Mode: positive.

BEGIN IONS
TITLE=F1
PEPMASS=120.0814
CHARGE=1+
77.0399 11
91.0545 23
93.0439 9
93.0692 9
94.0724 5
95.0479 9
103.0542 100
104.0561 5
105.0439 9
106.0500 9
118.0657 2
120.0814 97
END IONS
The ion is C8H10N+. Estimated probability 1.00. tR 0.6 min.
Fragment ions: 120.0814 C8H10N+ precursor; 103.0542 C8H7+ (NH3 lost); 93.0692 C7H9+ (HCN lost); 91.0545 C7H7+ (CH3N lost); 77.0399 C6H5+ (C2H5N lost)

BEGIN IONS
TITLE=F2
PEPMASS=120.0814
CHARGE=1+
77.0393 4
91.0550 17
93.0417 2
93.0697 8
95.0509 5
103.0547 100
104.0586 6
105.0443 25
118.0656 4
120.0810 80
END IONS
The ion is C8H10N+. Estimated probability 1.00. tR 0.6 min.
Fragment ions: 120.0810 C8H10N+ precursor; 103.0547 C8H7+ (NH3 lost); 93.0697 C7H9+ (HCN lost); 91.0550 C7H7+ (CH3N lost)

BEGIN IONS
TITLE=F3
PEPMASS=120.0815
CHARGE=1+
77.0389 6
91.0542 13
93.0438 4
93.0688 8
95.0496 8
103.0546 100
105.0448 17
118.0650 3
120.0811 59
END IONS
The ion is C8H10N+. Estimated probability 1.00. tR 0.7 min.
Fragment ions: 120.0811 C8H10N+ precursor; 103.0546 C8H7+ (NH3 lost); 93.0688 C7H9+ (HCN lost); 91.0542 C7H7+ (CH3N lost); 77.0389 C6H5+ (C2H5N lost)

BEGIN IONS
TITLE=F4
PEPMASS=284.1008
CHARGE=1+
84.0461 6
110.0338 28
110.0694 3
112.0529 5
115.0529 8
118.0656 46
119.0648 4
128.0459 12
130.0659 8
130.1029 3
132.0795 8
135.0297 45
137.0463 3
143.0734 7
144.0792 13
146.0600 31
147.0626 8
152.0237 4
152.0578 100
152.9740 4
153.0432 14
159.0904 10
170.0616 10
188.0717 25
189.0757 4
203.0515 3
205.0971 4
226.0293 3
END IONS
C10H14N5O5+; most likely C10H13N5O5 as [M+H]+. No structure assigned. Estimated probability 0.92. tR 0.7 min.
Fragment ions: 152.0578 C5H6N5O+; 128.0459 C4H6N3O2+; 118.0656 C8H8N+; 110.0338 C4H4N3O+

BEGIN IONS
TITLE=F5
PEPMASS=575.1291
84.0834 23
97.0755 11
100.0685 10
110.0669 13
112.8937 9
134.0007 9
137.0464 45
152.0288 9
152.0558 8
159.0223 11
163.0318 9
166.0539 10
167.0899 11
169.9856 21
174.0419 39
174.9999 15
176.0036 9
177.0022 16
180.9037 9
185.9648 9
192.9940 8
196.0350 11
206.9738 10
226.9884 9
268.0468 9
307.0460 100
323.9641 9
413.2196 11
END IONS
No annotation. tR 0.7 min.

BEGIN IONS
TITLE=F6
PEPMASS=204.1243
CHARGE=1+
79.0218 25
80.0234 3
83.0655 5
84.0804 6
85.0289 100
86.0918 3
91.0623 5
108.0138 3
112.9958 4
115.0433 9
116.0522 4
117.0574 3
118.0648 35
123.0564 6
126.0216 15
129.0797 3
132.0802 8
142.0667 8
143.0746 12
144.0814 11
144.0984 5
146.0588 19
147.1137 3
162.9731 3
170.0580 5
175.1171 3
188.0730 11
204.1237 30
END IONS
The ion is C9H18NO4+. Estimated probability 1.00. tR 0.7 min.
Fragment ions: 204.1237 C9H18NO4+ precursor; 132.0802 C9H10N+ (H8O4 lost); 118.0648 C8H8N+ (CH10O4 lost); 85.0289 C4H5O2+; 84.0804 C5H10N+

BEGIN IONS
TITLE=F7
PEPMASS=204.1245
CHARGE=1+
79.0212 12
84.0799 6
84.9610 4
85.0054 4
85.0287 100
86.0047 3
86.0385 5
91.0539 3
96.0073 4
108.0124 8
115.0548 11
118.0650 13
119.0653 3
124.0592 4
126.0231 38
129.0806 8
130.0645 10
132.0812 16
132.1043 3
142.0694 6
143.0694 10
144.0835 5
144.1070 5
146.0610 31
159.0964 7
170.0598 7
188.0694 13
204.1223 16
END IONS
The ion is C9H18NO4+. Estimated probability 1.00. tR 0.7 min.
Fragment ions: 204.1223 C9H18NO4+ precursor; 143.0694 C7H11O3+ (C2H7NO lost); 132.0812 C9H10N+ (H8O4 lost); 118.0650 C8H8N+ (CH10O4 lost); 115.0548 C9H7+ (H11NO4 lost); 85.0287 C4H5O2+; 84.0799 C5H10N+

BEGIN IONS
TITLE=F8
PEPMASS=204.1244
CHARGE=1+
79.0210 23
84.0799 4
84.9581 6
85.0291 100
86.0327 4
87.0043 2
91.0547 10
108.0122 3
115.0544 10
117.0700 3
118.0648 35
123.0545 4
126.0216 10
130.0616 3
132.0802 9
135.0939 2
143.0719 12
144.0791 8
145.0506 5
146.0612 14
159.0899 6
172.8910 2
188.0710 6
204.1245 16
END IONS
The ion is C9H18NO4+. Estimated probability 1.00. tR 0.8 min.
Fragment ions: 204.1245 C9H18NO4+ precursor; 145.0506 C6H9O4+ (C3H9N lost); 143.0719 C7H11O3+ (C2H7NO lost); 132.0802 C9H10N+ (H8O4 lost); 118.0648 C8H8N+ (CH10O4 lost); 115.0544 C9H7+ (H11NO4 lost); 91.0547 C7H7+; 85.0291 C4H5O2+; 84.0799 C5H10N+

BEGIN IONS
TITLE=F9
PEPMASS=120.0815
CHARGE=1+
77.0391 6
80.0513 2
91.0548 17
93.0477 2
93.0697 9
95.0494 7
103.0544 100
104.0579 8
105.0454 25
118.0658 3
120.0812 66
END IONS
The ion is C8H10N+. Estimated probability 1.00. tR 0.9 min.
Fragment ions: 120.0812 C8H10N+ precursor; 103.0544 C8H7+ (NH3 lost); 93.0697 C7H9+ (HCN lost); 91.0548 C7H7+ (CH3N lost); 77.0391 C6H5+ (C2H5N lost)

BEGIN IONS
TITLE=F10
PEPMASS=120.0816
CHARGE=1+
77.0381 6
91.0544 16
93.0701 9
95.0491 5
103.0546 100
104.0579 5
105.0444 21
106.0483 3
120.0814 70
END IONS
The ion is C8H10N+. Estimated probability 1.00. tR 0.9 min.
Fragment ions: 120.0814 C8H10N+ precursor; 103.0546 C8H7+ (NH3 lost); 93.0701 C7H9+ (HCN lost); 91.0544 C7H7+ (CH3N lost); 77.0381 C6H5+ (C2H5N lost)

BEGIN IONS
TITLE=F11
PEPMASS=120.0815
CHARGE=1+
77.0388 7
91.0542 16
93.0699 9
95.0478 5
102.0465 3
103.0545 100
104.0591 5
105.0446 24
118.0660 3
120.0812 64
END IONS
The ion is C8H10N+. Estimated probability 1.00. tR 0.9 min.
Fragment ions: 120.0812 C8H10N+ precursor; 103.0545 C8H7+ (NH3 lost); 93.0699 C7H9+ (HCN lost); 91.0542 C7H7+ (CH3N lost); 77.0388 C6H5+ (C2H5N lost)

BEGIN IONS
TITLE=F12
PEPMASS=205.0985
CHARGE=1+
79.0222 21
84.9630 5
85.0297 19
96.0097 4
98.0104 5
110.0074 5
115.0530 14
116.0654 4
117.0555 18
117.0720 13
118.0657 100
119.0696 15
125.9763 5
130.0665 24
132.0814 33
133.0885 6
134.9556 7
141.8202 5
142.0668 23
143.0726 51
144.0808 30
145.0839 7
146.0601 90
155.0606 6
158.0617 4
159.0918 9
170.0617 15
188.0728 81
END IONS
The ion is C11H13N2O2+. Likely class: Indoles and derivatives. Estimated probability 0.92. tR 0.9 min.
Chance of each structure for C11H12N2O2 [M+H]+: Tryptophan, NC(Cc1c[nH]c2ccccc12)C(=O)O (0.22); other (0.78)
Fragment ions: 170.0617 C11H8NO+ (H2O + NH3 lost); 159.0918 C10H11N2+ (CH2O2 lost); 155.0606 C10H7N2+ (CH6O2 lost); 146.0601 C9H8NO+ (C2H5NO lost); 144.0808 C10H10N+ (CH3NO2 lost); 142.0668 C10H8N+ (CH5NO2 lost); 132.0814 C9H10N+ (C2H3NO2 lost); 130.0665 C9H8N+ (C2H5NO2 lost); 118.0657 C8H8N+ (C3H5NO2 lost); 115.0530 C9H7+ (C2H6N2O2 lost); 85.0297 C4H5O2+

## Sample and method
Organism: Mus musculus
Instrument: maXis
Preparation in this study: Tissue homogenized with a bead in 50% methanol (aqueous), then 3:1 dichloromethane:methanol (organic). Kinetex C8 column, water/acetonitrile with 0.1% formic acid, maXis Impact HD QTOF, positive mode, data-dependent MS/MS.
Sample: material: footpad tissue
Data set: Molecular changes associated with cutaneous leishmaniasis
